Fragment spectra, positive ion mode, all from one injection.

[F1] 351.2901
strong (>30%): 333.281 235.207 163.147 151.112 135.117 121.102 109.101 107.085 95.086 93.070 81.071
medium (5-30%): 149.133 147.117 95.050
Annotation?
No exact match. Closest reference: FA 18:3;O ([M+H]+ 295.2268), shifted by +56.0626 (+C4H8). So [M+H]+ of C22H38O3. The formula is firmer than the structure. Observed at 8.5 min.
Peaks:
  81.071 C6H9+
  93.070 C7H9+
  95.050 C6H7O+
  95.086 C7H11+
  109.101 C8H13+
  121.102 C9H13+
  135.117 C10H15+
  147.117 C11H15+
  149.133 C11H17+
  151.112 C10H15O+
  163.147 C12H19+
  235.207 C16H27O+
  333.281 C22H37O2+

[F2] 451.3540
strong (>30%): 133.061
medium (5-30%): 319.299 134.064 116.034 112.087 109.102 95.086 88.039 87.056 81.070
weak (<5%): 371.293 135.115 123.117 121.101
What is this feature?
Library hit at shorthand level: FA 22:2 amide of asparagine | C26H46N2O4 | [M+H]+. Compound class: N-acyl amide. Observed at 8.4 min.
Peaks:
  81.070 C6H9+
  87.056 C3H7N2O+
  88.039 C3H6NO2+
  95.086 C7H11+
  109.102 C8H13+
  116.034 C4H6NO3+
  121.101 C9H13+
  123.117 C9H15+
  133.061 C4H9N2O3+
  319.299 C22H39O+

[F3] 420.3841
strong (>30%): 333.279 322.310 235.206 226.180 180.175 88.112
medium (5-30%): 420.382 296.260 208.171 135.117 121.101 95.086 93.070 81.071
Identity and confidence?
Composition C27H50NO2+; not identified further. Observed at 8.3 min.
Peaks:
  81.071 C6H9+
  88.112 C5H14N+
  93.070 C7H9+
  95.086 C7H11+
  121.101 C9H13+
  135.117 C10H15+
  180.175 C12H22N+
  208.171 C13H22NO+
  226.180 C13H24NO2+
  235.206 C16H27O+
  322.310 C21H40NO+
  333.279 C22H37O2+
  420.382 precursor

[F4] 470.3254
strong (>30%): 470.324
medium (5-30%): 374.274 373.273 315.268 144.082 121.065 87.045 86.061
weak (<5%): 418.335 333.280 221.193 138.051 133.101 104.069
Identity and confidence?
Composition C27H45NNaO4+; not identified further. This ion alone may not settle the call. Observed at 8.3 min.
Peaks:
  86.061 C4H8NO+
  121.065 C8H9O+
  133.101 C10H13+
  333.280 C22H37O2+
  470.324 precursor

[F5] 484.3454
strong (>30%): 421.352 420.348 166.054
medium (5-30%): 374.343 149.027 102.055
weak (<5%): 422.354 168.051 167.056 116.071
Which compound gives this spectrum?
Ion C27H50NO4S+, likely [M+H]+ of C27H49NO4S; structure open. Likely class: Carboxylic acids and derivatives. Observed at 8.5 min.
Peaks:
  102.055 C4H8NO2+
  149.027 C5H9O3S+
  166.054 C5H12NO3S+
  374.343 C25H44NO+
  420.348 C26H46NO3+

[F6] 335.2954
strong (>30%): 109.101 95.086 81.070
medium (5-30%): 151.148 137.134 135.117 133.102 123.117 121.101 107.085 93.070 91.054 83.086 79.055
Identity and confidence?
Composition C22H39O2+; not identified further. Observed at 8.3 min.
Peaks:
  79.055 C6H7+
  81.070 C6H9+
  83.086 C6H11+
  91.054 C7H7+
  93.070 C7H9+
  95.086 C7H11+
  107.085 C8H11+
  109.101 C8H13+
  121.101 C9H13+
  123.117 C9H15+
  133.102 C10H13+
  135.117 C10H15+
  137.134 C10H17+
  151.148 C11H19+

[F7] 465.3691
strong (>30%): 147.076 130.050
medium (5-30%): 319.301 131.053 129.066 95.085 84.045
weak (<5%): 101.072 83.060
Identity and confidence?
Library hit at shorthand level: FA 22:2 amide of glutamine | C27H48N2O4 | [M+H]+. (N-acyl amide). Observed at 8.4 min.
Peaks:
  83.060 C4H7N2+
  84.045 C4H6NO+
  95.085 C7H11+
  101.072 C4H9N2O+
  129.066 C5H9N2O2+
  130.050 C5H8NO3+
  147.076 C5H11N2O3+
  319.301 C22H39O+

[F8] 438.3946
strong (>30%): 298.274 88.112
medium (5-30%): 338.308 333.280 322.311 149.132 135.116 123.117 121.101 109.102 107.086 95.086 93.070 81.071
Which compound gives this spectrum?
Ion C27H52NO3+, likely [M+H]+ of C27H51NO3; structure open. Observed at 8.4 min.
Peaks:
  81.071 C6H9+
  88.112 C5H14N+
  93.070 C7H9+
  95.086 C7H11+
  107.086 C8H11+
  109.102 C8H13+
  121.101 C9H13+
  123.117 C9H15+
  135.116 C10H15+
  149.132 C11H17+
  298.274 C18H36NO2+
  322.311 C21H40NO+
  338.308 C21H40NO2+
Ranked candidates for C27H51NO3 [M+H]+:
  0.13 CCCCCNC(=O)CCCCCCCCCCCC=CCCCCCCCC(=O)O (in silico)
  0.87 none of these

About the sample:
Instrument: maXis
Material: synthetic N-acyl amide mixture from C22:2 fatty acid
Method: LC-MS/MS positive mode, maXis Q-ToF
Run type: standard
Dataset: Synthetic mixtures of acyl amides
Tags: acyl amides, lipid
